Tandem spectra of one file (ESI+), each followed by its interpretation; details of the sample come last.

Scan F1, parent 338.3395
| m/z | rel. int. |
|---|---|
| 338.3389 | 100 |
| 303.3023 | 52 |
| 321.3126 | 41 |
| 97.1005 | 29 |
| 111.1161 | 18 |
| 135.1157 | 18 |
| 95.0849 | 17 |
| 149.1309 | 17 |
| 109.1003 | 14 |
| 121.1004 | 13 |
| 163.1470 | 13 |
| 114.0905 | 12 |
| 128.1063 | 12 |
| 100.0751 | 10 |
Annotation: Ion C22H44NO+, likely [M+H]+ of C22H43NO; structure open. Elutes at 2.6 min.
Peak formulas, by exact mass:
95.0849 = C7H11+
97.1005 = C7H13+
100.0751 = C5H10NO+
109.1003 = C8H13+
111.1161 = C8H15+
114.0905 = C6H12NO+
121.1004 = C9H13+
128.1063 = C7H14NO+
135.1157 = C10H15+
149.1309 = C11H17+ loss of C11H27NO
163.1470 = C12H19+ loss of C10H25NO
303.3023 = C22H39+ loss of H2O + NH3
321.3126 = C22H41O+ loss of NH3
338.3389 = C22H44NO+ precursor

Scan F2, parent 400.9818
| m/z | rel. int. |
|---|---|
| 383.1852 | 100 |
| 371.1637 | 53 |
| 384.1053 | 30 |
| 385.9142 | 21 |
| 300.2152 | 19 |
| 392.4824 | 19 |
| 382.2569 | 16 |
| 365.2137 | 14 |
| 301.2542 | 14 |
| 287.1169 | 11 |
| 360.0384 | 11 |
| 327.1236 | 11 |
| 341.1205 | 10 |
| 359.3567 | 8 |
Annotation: No annotation. Elutes at 6.9 min.

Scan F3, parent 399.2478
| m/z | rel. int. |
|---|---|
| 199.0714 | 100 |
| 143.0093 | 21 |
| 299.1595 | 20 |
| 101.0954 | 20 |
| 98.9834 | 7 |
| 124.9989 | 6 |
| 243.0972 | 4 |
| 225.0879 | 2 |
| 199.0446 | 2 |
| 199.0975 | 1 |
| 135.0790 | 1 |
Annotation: [M+H]+ of Tri(butoxyethyl)phosphate (C18H39O7P); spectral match. CCCCOCCOP(=O)(OCCOCCCC)OCCOCCCC. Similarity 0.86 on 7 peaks. Elutes at 14.1 min.
Peak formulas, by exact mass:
98.9834 = H4O4P+
101.0954 = C6H13O+ (*CCOCCCC)
124.9989 = C2H6O4P+
143.0093 = C2H8O5P+
199.0714 = C6H16O5P+
225.0879 = C8H18O5P+ loss of C10H22O2
243.0972 = C8H20O6P+ loss of C10H20O
299.1595 = C12H28O6P+ (*OP(=O)(OCCOCCCC)OCCOCCCC)

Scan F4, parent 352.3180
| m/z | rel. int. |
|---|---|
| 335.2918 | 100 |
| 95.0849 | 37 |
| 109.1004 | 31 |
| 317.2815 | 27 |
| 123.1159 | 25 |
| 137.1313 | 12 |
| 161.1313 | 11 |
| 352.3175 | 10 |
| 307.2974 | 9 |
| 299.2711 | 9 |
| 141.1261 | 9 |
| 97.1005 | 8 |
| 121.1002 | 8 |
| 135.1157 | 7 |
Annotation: Ion formula C22H42NO2+; adduct and structure open. Elutes at 18.8 min.
Peak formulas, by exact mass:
95.0849 = C7H11+
97.1005 = C7H13+
109.1004 = C8H13+
121.1002 = C9H13+
123.1159 = C9H15+
135.1157 = C10H15+
137.1313 = C10H17+
141.1261 = C9H17O+
161.1313 = C12H17+ loss of C10H25NO2
299.2711 = C22H35+ loss of 2 H2O + NH3
307.2974 = C21H39O+ loss of CH3NO
317.2815 = C22H37O+ loss of H2O + NH3
335.2918 = C22H39O2+ loss of NH3
352.3175 = C22H42NO2+ precursor

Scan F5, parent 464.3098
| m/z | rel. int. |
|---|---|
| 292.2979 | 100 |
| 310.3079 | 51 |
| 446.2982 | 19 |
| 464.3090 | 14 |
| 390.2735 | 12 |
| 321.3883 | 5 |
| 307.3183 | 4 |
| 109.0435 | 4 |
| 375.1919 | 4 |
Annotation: Lipid LPE O-18:2 (C23H46NO6P, [M+H]+); chains and positions are not fixed. Elutes at 20.3 min.
Peak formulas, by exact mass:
292.2979 = C20H38N+ loss of C3H9O6P
310.3079 = C20H40NO+ loss of C3H7O5P
390.2735 = C20H41NO4P+ loss of C3H6O2
446.2982 = C23H45NO5P+ loss of H2O
464.3090 = C23H47NO6P+ precursor

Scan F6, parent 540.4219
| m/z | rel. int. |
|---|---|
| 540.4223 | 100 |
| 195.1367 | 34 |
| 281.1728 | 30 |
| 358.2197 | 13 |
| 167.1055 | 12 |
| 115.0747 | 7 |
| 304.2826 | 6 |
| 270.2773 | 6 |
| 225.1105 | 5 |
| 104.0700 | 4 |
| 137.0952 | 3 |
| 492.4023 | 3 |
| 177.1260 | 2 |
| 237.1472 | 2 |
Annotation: Ion formula probably C31H58NO6+. Elutes at 21.7 min.
Peak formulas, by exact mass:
104.0700 = C4H10NO2+
115.0747 = C6H11O2+
137.0952 = C9H13O+
167.1055 = C10H15O2+
177.1260 = C12H17O+
195.1367 = C12H19O2+
225.1105 = C12H17O4+
237.1472 = C14H21O3+
270.2773 = C17H36NO+
281.1728 = C16H25O4+
304.2826 = C17H38NO3+
358.2197 = C18H32NO6+ loss of C13H26
492.4023 = C30H54NO4+ loss of CH4O2
540.4223 = C31H58NO6+ precursor

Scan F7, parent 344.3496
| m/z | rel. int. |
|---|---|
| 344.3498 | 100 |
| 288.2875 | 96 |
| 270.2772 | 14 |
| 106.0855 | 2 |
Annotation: Ion formula C21H46NO2+; adduct and structure open. Elutes at 22.9 min.
Peak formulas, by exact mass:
270.2772 = C17H36NO+ loss of C4H10O
288.2875 = C17H38NO2+ loss of C4H8
344.3498 = C21H46NO2+ precursor

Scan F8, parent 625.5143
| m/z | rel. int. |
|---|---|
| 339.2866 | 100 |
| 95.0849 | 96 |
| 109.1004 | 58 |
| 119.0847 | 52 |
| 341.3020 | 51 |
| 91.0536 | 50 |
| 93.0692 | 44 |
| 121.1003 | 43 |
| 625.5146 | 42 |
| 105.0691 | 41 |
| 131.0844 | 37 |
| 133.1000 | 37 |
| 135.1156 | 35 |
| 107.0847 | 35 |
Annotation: Ion C41H69O4+, likely [M+H-H2O]+ of C41H70O5; structure open. Elutes at 25.0 min.
Peak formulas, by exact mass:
91.0536 = C7H7+
93.0692 = C7H9+
95.0849 = C7H11+
105.0691 = C8H9+
107.0847 = C8H11+
109.1004 = C8H13+
119.0847 = C9H11+
121.1003 = C9H13+
131.0844 = C10H11+
133.1000 = C10H13+
135.1156 = C10H15+
339.2866 = C21H39O3+
341.3020 = C21H41O3+
625.5146 = C41H69O4+ precursor

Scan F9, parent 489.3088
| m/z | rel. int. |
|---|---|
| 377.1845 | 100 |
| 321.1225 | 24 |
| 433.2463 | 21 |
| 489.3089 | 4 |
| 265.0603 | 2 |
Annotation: Ion C29H46O4P+, likely [M+H]+ of C29H45O4P; structure open. Elutes at 25.1 min.
Peak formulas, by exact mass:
321.1225 = C17H22O4P+ loss of C12H24
377.1845 = C21H30O4P+ loss of C8H16
433.2463 = C25H38O4P+ loss of C4H8
489.3089 = C29H46O4P+ precursor
Candidates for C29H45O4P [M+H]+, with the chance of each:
bis(2,4-ditert-butylphenyl) methyl phosphate, COP(=O)(Oc1ccc(C(C)(C)C)cc1C(C)(C)C)Oc1ccc(C(C)(C)C)cc1C(C)(C)C 24%
other 76%

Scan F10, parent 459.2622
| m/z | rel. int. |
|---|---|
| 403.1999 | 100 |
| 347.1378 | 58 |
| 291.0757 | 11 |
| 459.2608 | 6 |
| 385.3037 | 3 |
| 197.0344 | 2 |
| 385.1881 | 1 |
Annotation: Ion formula probably C27H40O4P+. Elutes at 25.1 min.
Peak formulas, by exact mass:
291.0757 = C15H16O4P+ loss of C12H24
347.1378 = C19H24O4P+ loss of C8H16
403.1999 = C23H32O4P+ loss of C4H8
459.2608 = C27H40O4P+ precursor

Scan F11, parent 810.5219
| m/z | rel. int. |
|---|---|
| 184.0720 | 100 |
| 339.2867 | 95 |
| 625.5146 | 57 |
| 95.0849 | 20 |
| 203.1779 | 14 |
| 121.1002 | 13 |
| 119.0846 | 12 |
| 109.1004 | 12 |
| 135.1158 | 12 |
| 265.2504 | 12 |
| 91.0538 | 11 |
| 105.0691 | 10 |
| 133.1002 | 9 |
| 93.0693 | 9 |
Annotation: phosphatidylserine; PS 38:5; C44H76NO10P; [M+H]+. Elutes at 25.1 min.
Peak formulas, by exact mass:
91.0538 = C7H7+
93.0693 = C7H9+
95.0849 = C7H11+
105.0691 = C8H9+
109.1004 = C8H13+
119.0846 = C9H11+
121.1002 = C9H13+
133.1002 = C10H13+
135.1158 = C10H15+
203.1779 = C15H23+
265.2504 = C18H33O+
339.2867 = C21H39O3+

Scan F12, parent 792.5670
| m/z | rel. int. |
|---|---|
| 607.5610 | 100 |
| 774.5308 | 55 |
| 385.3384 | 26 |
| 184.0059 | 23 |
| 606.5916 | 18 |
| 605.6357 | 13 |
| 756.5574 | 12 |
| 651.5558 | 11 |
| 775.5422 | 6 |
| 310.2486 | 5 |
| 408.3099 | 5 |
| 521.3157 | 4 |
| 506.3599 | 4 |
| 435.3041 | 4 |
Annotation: Lipid: PS 36:0 (C42H82NO10P, [M+H]+). Elutes at 25.2 min.
Peak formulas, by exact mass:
310.2486 = C15H37NO3P+
607.5610 = C39H75O4+ loss of C3H8NO6P
775.5422 = C42H80O10P+ loss of NH3

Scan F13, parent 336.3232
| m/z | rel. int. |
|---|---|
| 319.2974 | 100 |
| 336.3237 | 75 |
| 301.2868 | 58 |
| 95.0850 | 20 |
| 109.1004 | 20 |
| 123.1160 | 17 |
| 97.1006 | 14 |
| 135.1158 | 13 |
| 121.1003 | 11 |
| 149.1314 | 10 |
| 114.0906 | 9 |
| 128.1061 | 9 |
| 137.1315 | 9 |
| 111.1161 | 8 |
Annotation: Ion formula C22H42NO+; adduct and structure open. Elutes at 26.3 min.
Peak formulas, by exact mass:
95.0850 = C7H11+
97.1006 = C7H13+
109.1004 = C8H13+
111.1161 = C8H15+
114.0906 = C6H12NO+
121.1003 = C9H13+
123.1160 = C9H15+
128.1061 = C7H14NO+
135.1158 = C10H15+
137.1315 = C10H17+ loss of C12H25NO
149.1314 = C11H17+ loss of C11H25NO
301.2868 = C22H37+ loss of H2O + NH3
319.2974 = C22H39O+ loss of NH3
336.3237 = C22H42NO+ precursor

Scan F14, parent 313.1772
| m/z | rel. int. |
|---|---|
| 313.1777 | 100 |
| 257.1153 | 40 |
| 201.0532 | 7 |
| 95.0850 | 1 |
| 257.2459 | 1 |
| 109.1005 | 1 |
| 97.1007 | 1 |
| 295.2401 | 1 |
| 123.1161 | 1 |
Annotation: Ion formula C20H25O3+; adduct and structure open. Elutes at 26.3 min.
Peak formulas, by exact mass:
201.0532 = C12H9O3+ loss of C8H16
257.1153 = C16H17O3+ loss of C4H8
313.1777 = C20H25O3+ precursor

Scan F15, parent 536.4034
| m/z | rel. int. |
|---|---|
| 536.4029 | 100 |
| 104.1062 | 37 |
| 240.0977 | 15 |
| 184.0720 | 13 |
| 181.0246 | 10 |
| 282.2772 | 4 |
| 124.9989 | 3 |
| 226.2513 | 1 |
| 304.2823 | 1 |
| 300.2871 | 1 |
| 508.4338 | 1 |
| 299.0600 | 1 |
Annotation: Ion C28H59NO6P+, likely [M+H]+ of C28H58NO6P; structure open. Class: Glycerophospholipids. Elutes at 26.7 min.
Peak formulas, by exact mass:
104.1062 = C5H14NO+
124.9989 = C2H6O4P+
181.0246 = C5H10O5P+
184.0720 = C5H15NO4P+
240.0977 = C8H19NO5P+
282.2772 = C18H36NO+
536.4029 = C28H59NO6P+ precursor

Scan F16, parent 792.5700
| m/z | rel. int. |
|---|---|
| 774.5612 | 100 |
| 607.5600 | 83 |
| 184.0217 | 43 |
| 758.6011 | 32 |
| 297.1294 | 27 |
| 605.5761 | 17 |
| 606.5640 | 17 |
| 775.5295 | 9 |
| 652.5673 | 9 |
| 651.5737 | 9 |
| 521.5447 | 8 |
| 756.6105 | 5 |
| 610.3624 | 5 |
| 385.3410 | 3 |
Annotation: Level 3: PS 36:0 | C42H82NO10P | [M+H]+. Only the total of carbons and double bonds is known. Elutes at 27.4 min.
Peak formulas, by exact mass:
607.5600 = C39H75O4+ loss of C3H8NO6P
774.5612 = C42H81NO9P+ loss of H2O

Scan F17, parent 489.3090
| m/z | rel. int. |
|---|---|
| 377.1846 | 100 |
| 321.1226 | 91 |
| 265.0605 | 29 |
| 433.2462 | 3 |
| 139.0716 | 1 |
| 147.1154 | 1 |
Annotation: Ion C29H46O4P+, likely [M+H]+ of C29H45O4P; structure open. Elutes at 27.9 min.
Peak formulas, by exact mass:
265.0605 = C13H14O4P+
321.1226 = C17H22O4P+ loss of C12H24
377.1846 = C21H30O4P+ loss of C8H16
Candidates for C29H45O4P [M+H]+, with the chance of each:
bis(2,4-ditert-butylphenyl) methyl phosphate, COP(=O)(Oc1ccc(C(C)(C)C)cc1C(C)(C)C)Oc1ccc(C(C)(C)C)cc1C(C)(C)C 30%
Cc1cc(C(C)(C)C)c(OP(=O)(O)Oc2ccc(C(C)(C)C)cc2C(C)(C)C)c(C(C)(C)C)c1 (in silico) 8%
other 62%

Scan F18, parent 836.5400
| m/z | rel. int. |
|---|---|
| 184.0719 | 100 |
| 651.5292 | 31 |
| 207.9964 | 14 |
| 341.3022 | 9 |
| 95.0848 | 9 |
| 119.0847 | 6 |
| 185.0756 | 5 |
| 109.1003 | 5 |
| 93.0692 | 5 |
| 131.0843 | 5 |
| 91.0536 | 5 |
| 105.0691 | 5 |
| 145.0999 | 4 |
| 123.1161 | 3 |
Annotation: [M+H]+ of PS 40:6, C46H78NO10P (rule-based lipid annotation). Elutes at 28.5 min.
Peak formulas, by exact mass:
91.0536 = C7H7+
93.0692 = C7H9+
95.0848 = C7H11+
105.0691 = C8H9+
109.1003 = C8H13+
119.0847 = C9H11+
131.0843 = C10H11+
341.3022 = C21H41O3+

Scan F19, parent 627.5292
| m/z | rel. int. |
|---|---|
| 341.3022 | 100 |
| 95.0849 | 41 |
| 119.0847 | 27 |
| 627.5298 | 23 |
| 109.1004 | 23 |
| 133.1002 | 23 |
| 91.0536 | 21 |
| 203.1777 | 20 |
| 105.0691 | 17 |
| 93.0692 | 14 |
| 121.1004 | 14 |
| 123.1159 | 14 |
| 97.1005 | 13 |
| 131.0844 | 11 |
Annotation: Ion C41H71O4+, likely [M+H-H2O]+ of C41H72O5; structure open. Elutes at 28.6 min.
Peak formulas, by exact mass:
91.0536 = C7H7+
93.0692 = C7H9+
95.0849 = C7H11+
97.1005 = C7H13+
105.0691 = C8H9+
109.1004 = C8H13+
119.0847 = C9H11+
121.1004 = C9H13+
123.1159 = C9H15+
131.0844 = C10H11+
133.1002 = C10H13+
203.1777 = C15H23+
341.3022 = C21H41O3+
627.5298 = C41H71O4+ precursor

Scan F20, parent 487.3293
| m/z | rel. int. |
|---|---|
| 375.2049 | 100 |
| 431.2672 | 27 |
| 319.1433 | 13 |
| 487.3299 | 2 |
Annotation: Ion C30H48O3P+, likely [M+H]+ of C30H47O3P; structure open. Elutes at 29.1 min.
Peak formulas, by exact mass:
319.1433 = C18H24O3P+ loss of C12H24
375.2049 = C22H32O3P+ loss of C8H16
431.2672 = C26H40O3P+ loss of C4H8
487.3299 = C30H48O3P+ precursor
Candidates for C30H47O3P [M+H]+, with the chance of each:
CCP(=O)(Oc1ccc(C(C)(C)C)cc1C(C)(C)C)Oc1ccc(C(C)(C)C)cc1C(C)(C)C (in silico) 8%
bis(2,4-ditert-butyl-6-methylphenyl) hydrogen phosphite, Cc1cc(C(C)(C)C)cc(C(C)(C)C)c1OP(O)Oc1c(C)cc(C(C)(C)C)cc1C(C)(C)C 6%
bis(2,4-ditert-butylphenyl) ethyl phosphite, CCOP(Oc1ccc(C(C)(C)C)cc1C(C)(C)C)Oc1ccc(C(C)(C)C)cc1C(C)(C)C 4%
bis(2,6-ditert-butyl-4-methylphenyl) hydrogen phosphite, Cc1cc(C(C)(C)C)c(OP(O)Oc2c(C(C)(C)C)cc(C)cc2C(C)(C)C)c(C(C)(C)C)c1 4%
other 78%

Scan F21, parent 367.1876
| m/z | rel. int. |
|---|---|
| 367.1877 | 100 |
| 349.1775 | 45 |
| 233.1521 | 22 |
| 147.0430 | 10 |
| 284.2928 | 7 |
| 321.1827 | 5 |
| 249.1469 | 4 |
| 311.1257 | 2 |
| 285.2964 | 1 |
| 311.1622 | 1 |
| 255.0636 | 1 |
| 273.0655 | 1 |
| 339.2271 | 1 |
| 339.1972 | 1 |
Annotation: Ion formula C23H27O4+; adduct and structure open. Elutes at 31.2 min.
Peak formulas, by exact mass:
147.0430 = C9H7O2+
233.1521 = C15H21O2+ loss of C8H6O2
249.1469 = C15H21O3+ loss of C8H6O
321.1827 = C22H25O2+ loss of CH2O2
349.1775 = C23H25O3+ loss of H2O
367.1877 = C23H27O4+ precursor

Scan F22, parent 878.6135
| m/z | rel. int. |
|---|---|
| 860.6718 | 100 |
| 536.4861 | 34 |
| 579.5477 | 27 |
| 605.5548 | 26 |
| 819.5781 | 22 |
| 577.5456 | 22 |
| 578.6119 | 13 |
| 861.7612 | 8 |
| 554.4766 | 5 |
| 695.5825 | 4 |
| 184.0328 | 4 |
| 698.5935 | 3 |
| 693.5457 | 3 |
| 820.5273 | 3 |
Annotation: No confident match or formula. Elutes at 35.0 min.

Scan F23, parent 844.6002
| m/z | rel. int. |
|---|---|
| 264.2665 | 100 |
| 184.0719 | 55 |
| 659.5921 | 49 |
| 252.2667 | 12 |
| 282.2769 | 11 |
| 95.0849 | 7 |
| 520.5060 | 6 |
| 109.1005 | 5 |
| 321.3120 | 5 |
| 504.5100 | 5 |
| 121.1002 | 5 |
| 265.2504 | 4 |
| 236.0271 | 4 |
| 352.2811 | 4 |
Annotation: Lipid: PS 40:2 (C46H86NO10P, [M+H]+). Elutes at 35.8 min.
Peak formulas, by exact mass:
95.0849 = C7H11+
109.1005 = C8H13+
121.1002 = C9H13+
252.2667 = C17H34N+
264.2665 = C18H34N+
265.2504 = C18H33O+
282.2769 = C18H36NO+
321.3120 = C22H41O+
504.5100 = C34H66NO+
520.5060 = C34H66NO2+
659.5921 = C43H79O4+ loss of C3H8NO6P

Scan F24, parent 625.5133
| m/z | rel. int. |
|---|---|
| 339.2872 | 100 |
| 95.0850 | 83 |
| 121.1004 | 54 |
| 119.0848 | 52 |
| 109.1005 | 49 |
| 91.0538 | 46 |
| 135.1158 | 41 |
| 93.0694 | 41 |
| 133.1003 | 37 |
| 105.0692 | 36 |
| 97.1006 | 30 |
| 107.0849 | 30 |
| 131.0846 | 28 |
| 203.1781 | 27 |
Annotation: Ion C41H69O4+, likely [M+H-H2O]+ of C41H70O5; structure open. Elutes at 39.7 min.
Peak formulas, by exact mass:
91.0538 = C7H7+
93.0694 = C7H9+
95.0850 = C7H11+
97.1006 = C7H13+
105.0692 = C8H9+
107.0849 = C8H11+
109.1005 = C8H13+
119.0848 = C9H11+
121.1004 = C9H13+
131.0846 = C10H11+
133.1003 = C10H13+
135.1158 = C10H15+
203.1781 = C15H23+
339.2872 = C21H39O3+

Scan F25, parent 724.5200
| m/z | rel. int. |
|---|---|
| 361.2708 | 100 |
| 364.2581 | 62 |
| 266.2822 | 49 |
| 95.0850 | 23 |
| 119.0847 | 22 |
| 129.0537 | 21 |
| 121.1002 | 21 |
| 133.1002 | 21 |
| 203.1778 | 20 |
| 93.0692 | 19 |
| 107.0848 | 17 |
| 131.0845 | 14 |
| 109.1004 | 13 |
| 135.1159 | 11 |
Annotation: Ion formula C41H75NO7P+; adduct and structure open. Elutes at 42.0 min.
Peak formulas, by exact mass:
93.0692 = C7H9+
95.0850 = C7H11+
107.0848 = C8H11+
109.1004 = C8H13+
119.0847 = C9H11+
121.1002 = C9H13+
129.0537 = C6H9O3+
131.0845 = C10H11+
133.1002 = C10H13+
135.1159 = C10H15+
203.1778 = C15H23+
266.2822 = C18H36N+
361.2708 = C23H37O3+
364.2581 = C18H39NO4P+

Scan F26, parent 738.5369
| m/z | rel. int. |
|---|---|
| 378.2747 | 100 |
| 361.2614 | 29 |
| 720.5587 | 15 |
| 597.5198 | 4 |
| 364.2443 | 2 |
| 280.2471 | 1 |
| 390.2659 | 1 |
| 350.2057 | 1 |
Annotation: Ion formula C42H77NO7P+; adduct and structure open. Elutes at 44.7 min.

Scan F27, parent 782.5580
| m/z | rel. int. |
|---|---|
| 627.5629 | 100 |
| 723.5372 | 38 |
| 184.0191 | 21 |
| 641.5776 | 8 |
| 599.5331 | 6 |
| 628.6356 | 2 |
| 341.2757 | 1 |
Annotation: No annotation. Elutes at 46.9 min.

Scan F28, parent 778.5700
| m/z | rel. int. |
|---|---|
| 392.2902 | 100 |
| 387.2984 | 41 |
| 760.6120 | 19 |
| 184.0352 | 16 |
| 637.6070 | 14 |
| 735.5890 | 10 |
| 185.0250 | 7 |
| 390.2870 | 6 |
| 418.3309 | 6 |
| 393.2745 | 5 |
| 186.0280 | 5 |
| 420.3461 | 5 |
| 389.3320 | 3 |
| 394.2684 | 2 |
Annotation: Ion formula C45H81NO7P+; adduct and structure open. Class: Glycerophospholipids. Elutes at 52.8 min.
Peak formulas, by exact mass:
184.0352 = C4H11NO5P+
387.2984 = C22H44O3P+
420.3461 = C26H46NO3+

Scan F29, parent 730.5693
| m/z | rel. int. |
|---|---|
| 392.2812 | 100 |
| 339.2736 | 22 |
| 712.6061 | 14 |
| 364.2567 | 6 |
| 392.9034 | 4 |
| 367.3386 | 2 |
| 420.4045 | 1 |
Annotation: Ion formula C41H81NO7P+; adduct and structure open. Elutes at 53.7 min.

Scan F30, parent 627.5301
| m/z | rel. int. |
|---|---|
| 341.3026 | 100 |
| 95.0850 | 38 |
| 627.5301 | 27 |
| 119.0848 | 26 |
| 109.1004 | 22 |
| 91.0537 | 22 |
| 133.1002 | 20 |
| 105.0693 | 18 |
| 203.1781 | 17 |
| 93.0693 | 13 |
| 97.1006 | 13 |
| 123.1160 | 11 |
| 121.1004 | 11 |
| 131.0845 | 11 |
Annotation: Ion C41H71O4+, likely [M+H-H2O]+ of C41H72O5; structure open. Elutes at 54.2 min.
Peak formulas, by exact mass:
91.0537 = C7H7+
93.0693 = C7H9+
95.0850 = C7H11+
97.1006 = C7H13+
105.0693 = C8H9+
109.1004 = C8H13+
119.0848 = C9H11+
121.1004 = C9H13+
123.1160 = C9H15+
131.0845 = C10H11+
133.1002 = C10H13+
203.1781 = C15H23+
341.3026 = C21H41O3+
627.5301 = C41H71O4+ precursor

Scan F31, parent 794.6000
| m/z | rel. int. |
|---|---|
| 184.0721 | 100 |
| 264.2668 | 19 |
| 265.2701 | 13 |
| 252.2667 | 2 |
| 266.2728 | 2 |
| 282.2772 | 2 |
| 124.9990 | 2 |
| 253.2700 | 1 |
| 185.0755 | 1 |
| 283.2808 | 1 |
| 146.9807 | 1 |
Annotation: Lipid: PC O-38:5 (C46H84NO7P, [M+H]+). Elutes at 54.2 min.
Peak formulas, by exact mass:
184.0721 = C5H15NO4P+
264.2668 = C18H34N+

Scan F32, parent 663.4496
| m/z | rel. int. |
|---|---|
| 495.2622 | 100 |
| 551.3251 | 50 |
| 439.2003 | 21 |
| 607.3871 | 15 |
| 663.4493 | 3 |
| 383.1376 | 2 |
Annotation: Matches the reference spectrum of Tris(2,4-di-tert-butylphenyl)phosphate. Formula C42H63O4P, ion [M+H]+, structure CC(C)(C)c1ccc(OP(=O)(Oc2ccc(C(C)(C)C)cc2C(C)(C)C)Oc2ccc(C(C)(C)C)cc2C(C)(C)C)c(C(C)(C)C)c1. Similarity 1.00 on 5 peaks. Elutes at 54.3 min.
Peak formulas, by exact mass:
383.1376 = C22H24O4P+
439.2003 = C26H32O4P+
495.2622 = C30H40O4P+ loss of C12H24
551.3251 = C34H48O4P+ loss of C8H16
607.3871 = C38H56O4P+ loss of C4H8
663.4493 = C42H64O4P+ precursor

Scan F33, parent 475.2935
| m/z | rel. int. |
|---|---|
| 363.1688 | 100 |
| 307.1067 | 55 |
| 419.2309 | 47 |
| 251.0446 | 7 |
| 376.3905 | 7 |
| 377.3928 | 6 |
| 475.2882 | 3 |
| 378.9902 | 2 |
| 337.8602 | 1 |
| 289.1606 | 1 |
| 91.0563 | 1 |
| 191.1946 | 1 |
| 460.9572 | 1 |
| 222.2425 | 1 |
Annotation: Ion C28H44O4P+, likely [M+H]+ of C28H43O4P; structure open. Elutes at 54.5 min.
Peak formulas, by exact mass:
251.0446 = C12H12O4P+
307.1067 = C16H20O4P+ loss of C12H24
363.1688 = C20H28O4P+ loss of C8H16
419.2309 = C24H36O4P+ loss of C4H8
475.2882 = C28H44O4P+ precursor
Candidates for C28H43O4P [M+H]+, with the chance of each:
bis(2,4-ditert-butylphenyl) hydrogen phosphate, CC(C)(C)c1ccc(OP(=O)(O)Oc2ccc(C(C)(C)C)cc2C(C)(C)C)c(C(C)(C)C)c1 35%
other 65%

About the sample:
Organism: Homo sapiens
Mass spectrometer: LTQ Orbitrap Velos
Preparation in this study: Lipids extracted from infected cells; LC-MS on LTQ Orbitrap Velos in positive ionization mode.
Run details: treatment: icSARS-CoV delta ORF6 mutant infection; dose: MOI 5; strain: 2B4; time: 60 h post-infection; method: lipidomics, positive ionization, LTQ Orbitrap Velos; material: cells
Title: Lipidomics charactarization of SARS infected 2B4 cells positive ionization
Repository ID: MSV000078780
